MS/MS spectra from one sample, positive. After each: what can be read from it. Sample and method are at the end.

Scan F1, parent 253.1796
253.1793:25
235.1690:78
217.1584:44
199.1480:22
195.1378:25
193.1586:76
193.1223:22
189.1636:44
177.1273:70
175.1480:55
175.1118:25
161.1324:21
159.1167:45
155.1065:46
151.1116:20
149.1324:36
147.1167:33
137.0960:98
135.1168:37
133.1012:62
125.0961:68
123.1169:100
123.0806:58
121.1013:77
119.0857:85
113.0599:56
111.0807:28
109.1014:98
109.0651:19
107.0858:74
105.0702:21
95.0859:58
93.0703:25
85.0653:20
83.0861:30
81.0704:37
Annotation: Composition C15H25O3+; not identified further. RT 543 s.
Peak assignments: 81.0704 = C6H9+; 83.0861 = C6H11+; 85.0653 = C5H9O+; 93.0703 = C7H9+; 95.0859 = C7H11+; 105.0702 = C8H9+; 107.0858 = C8H11+; 109.0651 = C7H9O+; 109.1014 = C8H13+; 111.0807 = C7H11O+; 113.0599 = C6H9O2+; 119.0857 = C9H11+; 123.1169 = C9H15+; 125.0961 = C8H13O+; 135.1168 = C10H15+; 147.1167 = C11H15+; 149.1324 = C11H17+; 151.1116 = C10H15O+; 155.1065 = C9H15O2+ (loss of C6H10O); 159.1167 = C12H15+ (loss of C3H10O3); 161.1324 = C12H17+ (loss of C3H8O3); 175.1118 = C12H15O+ (loss of C3H10O2); 175.1480 = C13H19+ (loss of C2H6O3); 177.1273 = C12H17O+ (loss of C3H8O2); 189.1636 = C14H21+ (loss of CH2O2 + H2O); 193.1223 = C12H17O2+ (loss of C3H8O); 193.1586 = C13H21O+ (loss of C2H4O2); 195.1378 = C12H19O2+ (loss of C3H6O); 199.1480 = C15H19+ (loss of 3 H2O); 217.1584 = C15H21O+ (loss of 2 H2O); 235.1690 = C15H23O2+ (loss of H2O); 253.1793 = C15H25O3+ precursor

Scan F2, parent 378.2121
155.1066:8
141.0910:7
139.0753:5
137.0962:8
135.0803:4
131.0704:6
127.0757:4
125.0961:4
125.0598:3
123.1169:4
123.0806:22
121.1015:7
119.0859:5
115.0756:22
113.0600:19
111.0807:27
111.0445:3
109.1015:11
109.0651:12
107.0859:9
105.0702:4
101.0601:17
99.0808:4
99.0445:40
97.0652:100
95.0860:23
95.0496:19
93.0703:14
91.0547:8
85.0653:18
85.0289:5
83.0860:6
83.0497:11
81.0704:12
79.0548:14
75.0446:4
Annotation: Composition C17H32NO8+; not identified further. RT 544 s.
Chance of each structure for C17H28O8 [M+NH4]+: C(OCC(COCC1CO1)(COCC1CO1)COCC1CO1)C1CO1 (17%); something else (83%)
Peak assignments: 75.0446 = C3H7O2+; 79.0548 = C6H7+; 81.0704 = C6H9+; 83.0497 = C5H7O+; 83.0860 = C6H11+; 85.0289 = C4H5O2+; 85.0653 = C5H9O+; 91.0547 = C7H7+; 93.0703 = C7H9+; 95.0496 = C6H7O+; 95.0860 = C7H11+; 97.0652 = C6H9O+; 99.0445 = C5H7O2+; 99.0808 = C6H11O+; 101.0601 = C5H9O2+; 107.0859 = C8H11+; 109.0651 = C7H9O+; 109.1015 = C8H13+; 111.0807 = C7H11O+; 113.0600 = C6H9O2+; 115.0756 = C6H11O2+; 119.0859 = C9H11+; 131.0704 = C6H11O3+; 135.0803 = C9H11O+; 139.0753 = C8H11O2+; 141.0910 = C8H13O2+; 155.1066 = C9H15O2+

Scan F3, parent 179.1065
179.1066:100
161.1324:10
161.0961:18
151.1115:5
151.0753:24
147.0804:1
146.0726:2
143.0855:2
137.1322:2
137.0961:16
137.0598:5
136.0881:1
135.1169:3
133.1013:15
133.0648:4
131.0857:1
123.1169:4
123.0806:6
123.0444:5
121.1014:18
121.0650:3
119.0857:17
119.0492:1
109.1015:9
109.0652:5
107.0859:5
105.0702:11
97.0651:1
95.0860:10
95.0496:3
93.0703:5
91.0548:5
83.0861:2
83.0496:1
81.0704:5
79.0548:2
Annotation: Composition C11H15O2+; not identified further. RT 544 s.
Peak assignments: 79.0548 = C6H7+; 81.0704 = C6H9+ (loss of C5H6O2); 83.0496 = C5H7O+ (loss of C6H8O); 83.0861 = C6H11+ (loss of C5H4O2); 91.0548 = C7H7+ (loss of C4H8O2); 93.0703 = C7H9+ (loss of C4H6O2); 95.0496 = C6H7O+ (loss of C5H8O); 95.0860 = C7H11+ (loss of C4H4O2); 97.0651 = C6H9O+ (loss of C5H6O); 105.0702 = C8H9+ (loss of C3H6O2); 107.0859 = C8H11+ (loss of C3H4O2); 109.0652 = C7H9O+ (loss of C4H6O); 109.1015 = C8H13+ (loss of C3H2O2); 119.0857 = C9H11+ (loss of C2H4O2); 121.0650 = C8H9O+ (loss of C3H6O); 123.0444 = C7H7O2+ (loss of C4H8); 123.1169 = C9H15+ (loss of C2O2); 131.0857 = C10H11+ (loss of CH4O2); 133.0648 = C9H9O+ (loss of C2H6O); 135.1169 = C10H15+ (loss of CO2); 137.0598 = C8H9O2+ (loss of C3H6); 143.0855 = C11H11+ (loss of 2 H2O); 147.0804 = C10H11O+ (loss of CH4O); 151.0753 = C9H11O2+ (loss of C2H4); 151.1115 = C10H15O+ (loss of CO); 161.0961 = C11H13O+ (loss of H2O); 179.1066 = C11H15O2+ precursor

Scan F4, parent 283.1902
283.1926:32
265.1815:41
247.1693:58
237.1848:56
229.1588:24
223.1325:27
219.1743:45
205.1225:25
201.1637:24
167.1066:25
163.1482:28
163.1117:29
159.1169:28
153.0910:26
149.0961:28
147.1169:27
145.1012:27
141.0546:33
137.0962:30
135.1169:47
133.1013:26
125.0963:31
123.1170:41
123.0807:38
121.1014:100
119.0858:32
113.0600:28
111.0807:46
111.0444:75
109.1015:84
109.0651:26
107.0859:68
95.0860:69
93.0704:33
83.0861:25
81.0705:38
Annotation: Level 3: related to the [M+H-H2O]+ ion of Dihydroartemisinin, CC1CCC2C(C)C(O)OC3OC4(C)CCC1C32OO4, with +CH4 (+16.0313 Da). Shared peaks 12, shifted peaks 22. Ion formula C16H27O4+. Treat the relationship as a lead only. RT 545 s.
Peak assignments: 81.0705 = C6H9+; 83.0861 = C6H11+; 93.0704 = C7H9+; 95.0860 = C7H11+; 107.0859 = C8H11+; 109.0651 = C7H9O+; 109.1015 = C8H13+; 111.0807 = C7H11O+; 119.0858 = C9H11+; 123.1170 = C9H15+; 125.0963 = C8H13O+; 135.1169 = C10H15+; 145.1012 = C11H13+; 147.1169 = C11H15+; 149.0961 = C10H13O+; 163.1117 = C11H15O+; 163.1482 = C12H19+; 167.1066 = C10H15O2+; 201.1637 = C15H21+ (loss of CH6O4); 219.1743 = C15H23O+ (loss of CH2O2 + H2O); 229.1588 = C16H21O+ (loss of 3 H2O); 237.1848 = C15H25O2+ (loss of CH2O2); 247.1693 = C16H23O2+ (loss of 2 H2O); 283.1926 = C16H27O4+ precursor

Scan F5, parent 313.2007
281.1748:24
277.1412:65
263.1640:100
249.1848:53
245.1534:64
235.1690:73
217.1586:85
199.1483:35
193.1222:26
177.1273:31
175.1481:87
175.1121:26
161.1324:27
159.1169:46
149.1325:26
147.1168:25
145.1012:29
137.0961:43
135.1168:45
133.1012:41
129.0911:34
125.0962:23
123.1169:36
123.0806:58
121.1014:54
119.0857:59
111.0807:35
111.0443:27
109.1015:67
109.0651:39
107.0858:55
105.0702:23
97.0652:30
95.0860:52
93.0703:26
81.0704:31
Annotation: Likely formula C17H28O5 ([M+H]+, ion C17H29O5+). RT 546 s.
Peak assignments: 81.0704 = C6H9+; 93.0703 = C7H9+; 95.0860 = C7H11+; 97.0652 = C6H9O+; 105.0702 = C8H9+; 107.0858 = C8H11+; 109.0651 = C7H9O+; 109.1015 = C8H13+; 111.0443 = C6H7O2+; 111.0807 = C7H11O+; 119.0857 = C9H11+; 123.1169 = C9H15+; 125.0962 = C8H13O+; 129.0911 = C7H13O2+; 135.1168 = C10H15+; 145.1012 = C11H13+; 147.1168 = C11H15+; 149.1325 = C11H17+; 159.1169 = C12H15+; 161.1324 = C12H17+; 175.1481 = C13H19+; 177.1273 = C12H17O+; 193.1222 = C12H17O2+; 199.1483 = C15H19+; 217.1586 = C15H21O+ (loss of C2H8O4); 235.1690 = C15H23O2+ (loss of C2H6O3); 245.1534 = C16H21O2+ (loss of CH8O3); 249.1848 = C16H25O2+ (loss of CH2O2 + H2O); 263.1640 = C16H23O3+ (loss of CH6O2); 281.1748 = C16H25O4+ (loss of CH4O)

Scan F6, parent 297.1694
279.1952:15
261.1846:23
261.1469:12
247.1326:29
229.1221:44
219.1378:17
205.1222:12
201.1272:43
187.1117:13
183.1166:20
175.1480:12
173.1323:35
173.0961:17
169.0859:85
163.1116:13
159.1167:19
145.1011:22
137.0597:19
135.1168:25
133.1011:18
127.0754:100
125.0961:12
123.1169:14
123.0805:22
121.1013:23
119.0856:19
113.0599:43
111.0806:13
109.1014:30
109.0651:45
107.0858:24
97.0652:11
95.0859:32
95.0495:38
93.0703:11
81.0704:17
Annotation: Composition C16H25O5+; not identified further. RT 546 s.
Peak assignments: 81.0704 = C6H9+; 93.0703 = C7H9+; 95.0495 = C6H7O+; 95.0859 = C7H11+; 97.0652 = C6H9O+; 107.0858 = C8H11+; 109.0651 = C7H9O+; 109.1014 = C8H13+; 111.0806 = C7H11O+; 113.0599 = C6H9O2+; 119.0856 = C9H11+; 123.1169 = C9H15+; 125.0961 = C8H13O+; 127.0754 = C7H11O2+; 135.1168 = C10H15+; 137.0597 = C8H9O2+; 145.1011 = C11H13+; 159.1167 = C12H15+; 163.1116 = C11H15O+; 169.0859 = C9H13O3+; 173.1323 = C13H17+; 175.1480 = C13H19+; 183.1166 = C14H15+; 187.1117 = C13H15O+; 201.1272 = C14H17O+ (loss of C2H8O4); 205.1222 = C13H17O2+ (loss of C3H8O3); 219.1378 = C14H19O2+ (loss of C2H6O3); 229.1221 = C15H17O2+ (loss of CH8O3); 247.1326 = C15H19O3+ (loss of CH6O2)

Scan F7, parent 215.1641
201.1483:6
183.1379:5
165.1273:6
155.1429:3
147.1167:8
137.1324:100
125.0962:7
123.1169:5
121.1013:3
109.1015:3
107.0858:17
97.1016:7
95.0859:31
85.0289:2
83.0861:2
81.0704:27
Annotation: Likely formula C12H22O3 ([M+H]+, ion C12H23O3+). RT 547 s.
Peak assignments: 81.0704 = C6H9+; 95.0859 = C7H11+; 97.1016 = C7H13+; 107.0858 = C8H11+; 123.1169 = C9H15+ (loss of C3H8O3); 125.0962 = C8H13O+ (loss of C4H10O2); 137.1324 = C10H17+ (loss of C2H6O3); 147.1167 = C11H15+ (loss of CH8O3); 165.1273 = C11H17O+ (loss of CH6O2); 183.1379 = C11H19O2+ (loss of CH4O); 201.1483 = C11H21O3+ (loss of CH2)

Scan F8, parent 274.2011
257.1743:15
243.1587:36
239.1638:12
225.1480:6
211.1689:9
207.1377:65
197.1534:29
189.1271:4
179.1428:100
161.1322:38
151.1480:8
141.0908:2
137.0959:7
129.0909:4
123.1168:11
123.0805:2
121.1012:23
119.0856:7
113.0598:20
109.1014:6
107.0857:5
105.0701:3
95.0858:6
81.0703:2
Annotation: Composition C14H28NO4+; not identified further. RT 548 s.
Peak assignments: 95.0858 = C7H11+; 107.0857 = C8H11+; 109.1014 = C8H13+; 113.0598 = C6H9O2+; 119.0856 = C9H11+; 123.1168 = C9H15+; 151.1480 = C11H19+; 161.1322 = C12H17+; 179.1428 = C12H19O+ (loss of C2H9NO3); 189.1271 = C13H17O+ (loss of CH11NO3); 197.1534 = C12H21O2+ (loss of C2H7NO2); 207.1377 = C13H19O2+ (loss of CH9NO2); 211.1689 = C13H23O2+ (loss of CH5NO2); 225.1480 = C13H21O3+ (loss of CH7NO); 239.1638 = C14H23O3+ (loss of H2O + NH3); 243.1587 = C13H23O4+ (loss of CH5N); 257.1743 = C14H25O4+ (loss of NH3)

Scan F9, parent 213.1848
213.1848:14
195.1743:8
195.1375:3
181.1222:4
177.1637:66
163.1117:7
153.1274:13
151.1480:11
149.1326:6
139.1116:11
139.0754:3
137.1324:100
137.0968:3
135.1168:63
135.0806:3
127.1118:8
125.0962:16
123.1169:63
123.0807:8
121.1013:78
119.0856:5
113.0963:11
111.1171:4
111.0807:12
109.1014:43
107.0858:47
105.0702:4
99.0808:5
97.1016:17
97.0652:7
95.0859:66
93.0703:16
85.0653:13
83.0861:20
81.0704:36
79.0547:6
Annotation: Likely formula C13H24O2 ([M+H]+, ion C13H25O2+). RT 548 s.
Peak assignments: 79.0547 = C6H7+; 81.0704 = C6H9+; 83.0861 = C6H11+; 85.0653 = C5H9O+; 93.0703 = C7H9+; 95.0859 = C7H11+; 97.0652 = C6H9O+; 97.1016 = C7H13+; 99.0808 = C6H11O+; 107.0858 = C8H11+; 109.1014 = C8H13+; 111.0807 = C7H11O+; 111.1171 = C8H15+; 113.0963 = C7H13O+; 123.1169 = C9H15+ (loss of C4H10O2); 125.0962 = C8H13O+ (loss of C5H12O); 127.1118 = C8H15O+ (loss of C5H10O); 135.1168 = C10H15+ (loss of C3H10O2); 137.1324 = C10H17+ (loss of C3H8O2); 139.1116 = C9H15O+ (loss of C4H10O); 149.1326 = C11H17+ (loss of C2H8O2); 151.1480 = C11H19+ (loss of C2H6O2); 153.1274 = C10H17O+ (loss of C3H8O); 177.1637 = C13H21+ (loss of 2 H2O); 195.1743 = C13H23O+ (loss of H2O); 213.1848 = C13H25O2+ precursor

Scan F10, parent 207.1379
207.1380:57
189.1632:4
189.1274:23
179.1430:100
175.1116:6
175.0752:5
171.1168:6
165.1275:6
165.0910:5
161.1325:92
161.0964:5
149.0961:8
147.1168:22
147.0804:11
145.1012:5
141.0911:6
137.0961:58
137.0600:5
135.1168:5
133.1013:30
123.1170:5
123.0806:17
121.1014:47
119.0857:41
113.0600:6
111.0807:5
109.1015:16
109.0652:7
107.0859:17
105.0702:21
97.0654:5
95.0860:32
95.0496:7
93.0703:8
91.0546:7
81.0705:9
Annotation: Composition C13H19O2+; not identified further. May be an in-source fragment of F8. RT 548 s.
Peak assignments: 81.0705 = C6H9+; 91.0546 = C7H7+; 93.0703 = C7H9+; 95.0496 = C6H7O+; 95.0860 = C7H11+; 97.0654 = C6H9O+; 105.0702 = C8H9+; 107.0859 = C8H11+; 109.0652 = C7H9O+ (loss of C6H10O); 109.1015 = C8H13+ (loss of C5H6O2); 111.0807 = C7H11O+ (loss of C6H8O); 113.0600 = C6H9O2+ (loss of C7H10); 119.0857 = C9H11+ (loss of C4H8O2); 123.1170 = C9H15+ (loss of C4H4O2); 135.1168 = C10H15+ (loss of C3H4O2); 137.0600 = C8H9O2+ (loss of C5H10); 141.0911 = C8H13O2+ (loss of C5H6); 145.1012 = C11H13+ (loss of C2H6O2); 147.0804 = C10H11O+ (loss of C3H8O); 147.1168 = C11H15+ (loss of C2H4O2); 149.0961 = C10H13O+ (loss of C3H6O); 161.0964 = C11H13O+ (loss of C2H6O); 161.1325 = C12H17+ (loss of CH2O2); 165.0910 = C10H13O2+ (loss of C3H6); 165.1275 = C11H17O+ (loss of C2H2O); 171.1168 = C13H15+ (loss of 2 H2O); 175.1116 = C12H15O+ (loss of CH4O); 179.1430 = C12H19O+ (loss of CO); 189.1274 = C13H17O+ (loss of H2O); 207.1380 = C13H19O2+ precursor

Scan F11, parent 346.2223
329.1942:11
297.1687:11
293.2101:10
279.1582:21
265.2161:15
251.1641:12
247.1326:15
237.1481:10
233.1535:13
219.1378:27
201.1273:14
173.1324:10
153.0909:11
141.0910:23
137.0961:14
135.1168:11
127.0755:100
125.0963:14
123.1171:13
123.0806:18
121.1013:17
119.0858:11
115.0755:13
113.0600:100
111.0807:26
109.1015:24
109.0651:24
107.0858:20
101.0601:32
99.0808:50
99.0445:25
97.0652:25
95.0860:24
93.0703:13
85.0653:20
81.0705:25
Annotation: Composition C17H32NO6+; not identified further. RT 549 s.
Peak assignments: 81.0705 = C6H9+; 85.0653 = C5H9O+; 93.0703 = C7H9+; 95.0860 = C7H11+; 97.0652 = C6H9O+; 99.0445 = C5H7O2+; 99.0808 = C6H11O+; 101.0601 = C5H9O2+; 107.0858 = C8H11+; 109.0651 = C7H9O+; 109.1015 = C8H13+; 111.0807 = C7H11O+; 113.0600 = C6H9O2+; 115.0755 = C6H11O2+; 119.0858 = C9H11+; 123.1171 = C9H15+; 125.0963 = C8H13O+; 127.0755 = C7H11O2+; 135.1168 = C10H15+; 141.0910 = C8H13O2+; 153.0909 = C9H13O2+; 173.1324 = C13H17+; 201.1273 = C14H17O+; 219.1378 = C14H19O2+; 233.1535 = C15H21O2+; 237.1481 = C14H21O3+; 247.1326 = C15H19O3+ (loss of C2H13NO3); 251.1641 = C15H23O3+ (loss of C2H9NO3)

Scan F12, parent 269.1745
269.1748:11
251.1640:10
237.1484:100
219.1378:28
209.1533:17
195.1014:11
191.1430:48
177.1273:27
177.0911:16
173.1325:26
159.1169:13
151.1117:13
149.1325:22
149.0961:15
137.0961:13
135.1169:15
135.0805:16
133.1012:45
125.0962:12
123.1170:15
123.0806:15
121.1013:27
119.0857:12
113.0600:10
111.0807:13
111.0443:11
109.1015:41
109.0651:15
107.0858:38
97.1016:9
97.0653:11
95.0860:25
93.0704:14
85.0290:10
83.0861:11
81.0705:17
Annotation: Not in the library, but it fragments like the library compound (CC1=C2C3OC(=O)C(C)(O)C3CCC2(C)CCC1=O) offset by +4.0313 = +H4. (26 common, 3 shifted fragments) Formula C15H24O4, [M+H]+. The formula is firmer than the structure. RT 549 s.
Peak assignments: 81.0705 = C6H9+; 93.0704 = C7H9+; 95.0860 = C7H11+; 97.0653 = C6H9O+; 97.1016 = C7H13+; 107.0858 = C8H11+; 109.1015 = C8H13+; 111.0807 = C7H11O+; 119.0857 = C9H11+; 123.1170 = C9H15+; 125.0962 = C8H13O+; 135.0805 = C9H11O+; 135.1169 = C10H15+; 149.0961 = C10H13O+; 149.1325 = C11H17+; 151.1117 = C10H15O+; 159.1169 = C12H15+; 173.1325 = C13H17+ (loss of C2H8O4); 177.1273 = C12H17O+ (loss of C3H8O3); 191.1430 = C13H19O+ (loss of C2H6O3); 209.1533 = C13H21O2+ (loss of C2H4O2); 219.1378 = C14H19O2+ (loss of CH6O2); 237.1484 = C14H21O3+ (loss of CH4O); 269.1748 = C15H25O4+ precursor

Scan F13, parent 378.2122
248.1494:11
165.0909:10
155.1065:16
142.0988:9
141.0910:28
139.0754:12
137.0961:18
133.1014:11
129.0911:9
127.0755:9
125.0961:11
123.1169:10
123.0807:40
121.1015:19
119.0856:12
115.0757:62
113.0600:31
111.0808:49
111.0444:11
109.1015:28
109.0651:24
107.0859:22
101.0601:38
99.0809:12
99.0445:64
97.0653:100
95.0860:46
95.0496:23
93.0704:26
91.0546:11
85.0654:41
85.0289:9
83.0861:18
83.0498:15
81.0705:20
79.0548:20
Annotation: Composition C17H32NO8+; not identified further. RT 550 s.
Chance of each structure for C17H28O8 [M+NH4]+: C(OCC(COCC1CO1)(COCC1CO1)COCC1CO1)C1CO1 (17%); something else (83%)
Peak assignments: 79.0548 = C6H7+; 81.0705 = C6H9+; 83.0498 = C5H7O+; 83.0861 = C6H11+; 85.0289 = C4H5O2+; 85.0654 = C5H9O+; 91.0546 = C7H7+; 93.0704 = C7H9+; 95.0496 = C6H7O+; 95.0860 = C7H11+; 97.0653 = C6H9O+; 99.0445 = C5H7O2+; 99.0809 = C6H11O+; 101.0601 = C5H9O2+; 107.0859 = C8H11+; 109.0651 = C7H9O+; 109.1015 = C8H13+; 111.0444 = C6H7O2+; 111.0808 = C7H11O+; 113.0600 = C6H9O2+; 115.0757 = C6H11O2+; 119.0856 = C9H11+; 123.1169 = C9H15+; 125.0961 = C8H13O+; 127.0755 = C7H11O2+; 129.0911 = C7H13O2+; 139.0754 = C8H11O2+; 141.0910 = C8H13O2+; 155.1065 = C9H15O2+; 165.0909 = C10H13O2+; 248.1494 = C11H22NO5+

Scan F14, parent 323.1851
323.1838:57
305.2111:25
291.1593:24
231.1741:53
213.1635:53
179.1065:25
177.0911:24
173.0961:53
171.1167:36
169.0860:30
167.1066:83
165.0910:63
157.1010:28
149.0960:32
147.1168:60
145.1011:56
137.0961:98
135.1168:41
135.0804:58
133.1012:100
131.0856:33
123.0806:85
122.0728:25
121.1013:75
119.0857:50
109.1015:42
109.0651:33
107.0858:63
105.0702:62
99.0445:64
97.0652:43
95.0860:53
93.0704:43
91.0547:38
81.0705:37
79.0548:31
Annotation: Composition C18H27O5+; not identified further. RT 550 s.
Peak assignments: 79.0548 = C6H7+; 81.0705 = C6H9+; 91.0547 = C7H7+; 93.0704 = C7H9+; 95.0860 = C7H11+; 97.0652 = C6H9O+; 99.0445 = C5H7O2+; 105.0702 = C8H9+; 107.0858 = C8H11+; 109.0651 = C7H9O+; 109.1015 = C8H13+; 119.0857 = C9H11+; 122.0728 = C8H10O+•; 131.0856 = C10H11+; 135.0804 = C9H11O+; 135.1168 = C10H15+; 145.1011 = C11H13+; 147.1168 = C11H15+; 149.0960 = C10H13O+; 157.1010 = C12H13+; 165.0910 = C10H13O2+; 167.1066 = C10H15O2+; 169.0860 = C9H13O3+; 171.1167 = C13H15+; 173.0961 = C12H13O+; 177.0911 = C11H13O2+; 179.1065 = C11H15O2+; 213.1635 = C16H21+; 231.1741 = C16H23O+ (loss of C2H4O4); 291.1593 = C17H23O4+ (loss of CH4O); 323.1838 = C18H27O5+ precursor

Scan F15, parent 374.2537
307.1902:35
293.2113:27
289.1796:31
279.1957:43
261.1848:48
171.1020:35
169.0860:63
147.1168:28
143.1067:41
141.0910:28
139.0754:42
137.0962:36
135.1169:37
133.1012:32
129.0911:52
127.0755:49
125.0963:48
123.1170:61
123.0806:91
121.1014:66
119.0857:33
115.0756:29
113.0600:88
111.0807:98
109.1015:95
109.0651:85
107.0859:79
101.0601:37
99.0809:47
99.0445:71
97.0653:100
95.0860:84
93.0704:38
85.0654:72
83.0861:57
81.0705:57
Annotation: Likely formula C19H32O6 ([M+NH4]+, ion C19H36NO6+). RT 551 s.
Peak assignments: 81.0705 = C6H9+; 83.0861 = C6H11+; 85.0654 = C5H9O+; 93.0704 = C7H9+; 95.0860 = C7H11+; 97.0653 = C6H9O+; 99.0445 = C5H7O2+; 99.0809 = C6H11O+; 101.0601 = C5H9O2+; 107.0859 = C8H11+; 109.0651 = C7H9O+; 109.1015 = C8H13+; 111.0807 = C7H11O+; 113.0600 = C6H9O2+; 115.0756 = C6H11O2+; 119.0857 = C9H11+; 123.1170 = C9H15+; 125.0963 = C8H13O+; 127.0755 = C7H11O2+; 129.0911 = C7H13O2+; 135.1169 = C10H15+; 139.0754 = C8H11O2+; 141.0910 = C8H13O2+; 143.1067 = C8H15O2+; 147.1168 = C11H15+; 169.0860 = C9H13O3+; 171.1020 = C9H15O3+; 261.1848 = C17H25O2+; 279.1957 = C17H27O3+ (loss of C2H9NO3); 289.1796 = C18H25O3+ (loss of CH11NO3); 293.2113 = C18H29O3+ (loss of CH7NO3); 307.1902 = C18H27O4+ (loss of CH9NO2)

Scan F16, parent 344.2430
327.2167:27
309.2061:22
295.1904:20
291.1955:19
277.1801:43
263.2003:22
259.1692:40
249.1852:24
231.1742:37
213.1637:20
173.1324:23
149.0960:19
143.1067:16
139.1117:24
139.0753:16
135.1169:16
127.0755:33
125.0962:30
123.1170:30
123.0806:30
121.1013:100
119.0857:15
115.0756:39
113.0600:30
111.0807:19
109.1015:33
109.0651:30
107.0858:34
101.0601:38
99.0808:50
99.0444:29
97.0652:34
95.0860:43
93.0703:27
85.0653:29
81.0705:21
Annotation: Composition C18H34NO5+; not identified further. RT 552 s.
Peak assignments: 81.0705 = C6H9+; 85.0653 = C5H9O+; 93.0703 = C7H9+; 95.0860 = C7H11+; 97.0652 = C6H9O+; 99.0444 = C5H7O2+; 99.0808 = C6H11O+; 101.0601 = C5H9O2+; 107.0858 = C8H11+; 109.0651 = C7H9O+; 109.1015 = C8H13+; 111.0807 = C7H11O+; 113.0600 = C6H9O2+; 115.0756 = C6H11O2+; 119.0857 = C9H11+; 123.1170 = C9H15+; 125.0962 = C8H13O+; 127.0755 = C7H11O2+; 135.1169 = C10H15+; 139.0753 = C8H11O2+; 139.1117 = C9H15O+; 143.1067 = C8H15O2+; 149.0960 = C10H13O+; 173.1324 = C13H17+; 213.1637 = C16H21+; 231.1742 = C16H23O+; 249.1852 = C16H25O2+ (loss of C2H9NO3); 259.1692 = C17H23O2+ (loss of CH11NO3); 263.2003 = C17H27O2+ (loss of CH7NO3); 277.1801 = C17H25O3+ (loss of CH9NO2); 291.1955 = C18H27O3+ (loss of 2 H2O + NH3); 295.1904 = C17H27O4+ (loss of CH7NO); 309.2061 = C18H29O4+ (loss of H2O + NH3); 327.2167 = C18H31O5+ (loss of NH3)

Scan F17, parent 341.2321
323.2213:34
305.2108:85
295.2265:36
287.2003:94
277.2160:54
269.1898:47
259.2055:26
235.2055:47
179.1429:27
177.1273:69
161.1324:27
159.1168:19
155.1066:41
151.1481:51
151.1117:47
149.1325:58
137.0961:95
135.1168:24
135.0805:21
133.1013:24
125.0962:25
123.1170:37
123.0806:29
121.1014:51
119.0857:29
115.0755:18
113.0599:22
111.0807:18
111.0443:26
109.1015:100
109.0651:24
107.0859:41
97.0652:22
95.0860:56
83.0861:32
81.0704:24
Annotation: Composition C19H33O5+; not identified further. RT 552 s.
Peak assignments: 81.0704 = C6H9+; 83.0861 = C6H11+; 95.0860 = C7H11+; 97.0652 = C6H9O+; 107.0859 = C8H11+; 109.0651 = C7H9O+; 109.1015 = C8H13+; 111.0443 = C6H7O2+; 111.0807 = C7H11O+; 113.0599 = C6H9O2+; 115.0755 = C6H11O2+; 119.0857 = C9H11+; 123.1170 = C9H15+; 125.0962 = C8H13O+; 135.0805 = C9H11O+; 135.1168 = C10H15+; 149.1325 = C11H17+; 151.1117 = C10H15O+; 151.1481 = C11H19+; 155.1066 = C9H15O2+; 159.1168 = C12H15+; 161.1324 = C12H17+; 177.1273 = C12H17O+; 179.1429 = C12H19O+; 235.2055 = C16H27O+; 259.2055 = C18H27O+ (loss of CH6O4); 269.1898 = C19H25O+ (loss of H8O4); 277.2160 = C18H29O2+ (loss of CH2O2 + H2O); 287.2003 = C19H27O2+ (loss of 3 H2O); 295.2265 = C18H31O3+ (loss of CH2O2); 305.2108 = C19H29O3+ (loss of 2 H2O); 323.2213 = C19H31O4+ (loss of H2O)

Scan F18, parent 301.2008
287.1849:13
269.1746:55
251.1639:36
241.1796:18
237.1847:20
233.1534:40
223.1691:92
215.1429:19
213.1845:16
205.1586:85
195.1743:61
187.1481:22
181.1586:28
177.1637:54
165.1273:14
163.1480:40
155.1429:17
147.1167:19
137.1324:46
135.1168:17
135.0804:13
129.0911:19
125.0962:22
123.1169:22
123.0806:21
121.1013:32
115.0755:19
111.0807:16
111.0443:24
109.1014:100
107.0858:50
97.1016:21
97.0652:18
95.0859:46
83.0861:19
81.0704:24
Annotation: Composition C16H29O5+; not identified further. RT 552 s.
Peak assignments: 81.0704 = C6H9+; 83.0861 = C6H11+; 95.0859 = C7H11+; 97.0652 = C6H9O+; 97.1016 = C7H13+; 107.0858 = C8H11+; 109.1014 = C8H13+; 111.0443 = C6H7O2+; 111.0807 = C7H11O+; 115.0755 = C6H11O2+; 123.1169 = C9H15+; 125.0962 = C8H13O+; 129.0911 = C7H13O2+; 135.0804 = C9H11O+; 135.1168 = C10H15+; 137.1324 = C10H17+; 147.1167 = C11H15+; 155.1429 = C10H19O+; 163.1480 = C12H19+; 165.1273 = C11H17O+; 177.1637 = C13H21+; 181.1586 = C12H21O+; 187.1481 = C14H19+; 195.1743 = C13H23O+; 205.1586 = C14H21O+ (loss of C2H8O4); 213.1845 = C13H25O2+ (loss of C3H4O3); 215.1429 = C15H19O+ (loss of CH10O4); 223.1691 = C14H23O2+ (loss of C2H6O3); 233.1534 = C15H21O2+ (loss of CH8O3); 237.1847 = C15H25O2+ (loss of CH2O2 + H2O); 241.1796 = C14H25O3+ (loss of C2H4O2); 251.1639 = C15H23O3+ (loss of CH6O2); 269.1746 = C15H25O4+ (loss of CH4O); 287.1849 = C15H27O5+ (loss of CH2)

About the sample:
Source given for the study: environmental samples
Mass spectrometer: Q Exactive
Extract: solid-phase extraction, PPL cartridge
Material: seawater dissolved organic matter
Setting: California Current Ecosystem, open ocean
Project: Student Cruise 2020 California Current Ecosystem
Keywords: DOM, Ocean, CCE
Accession: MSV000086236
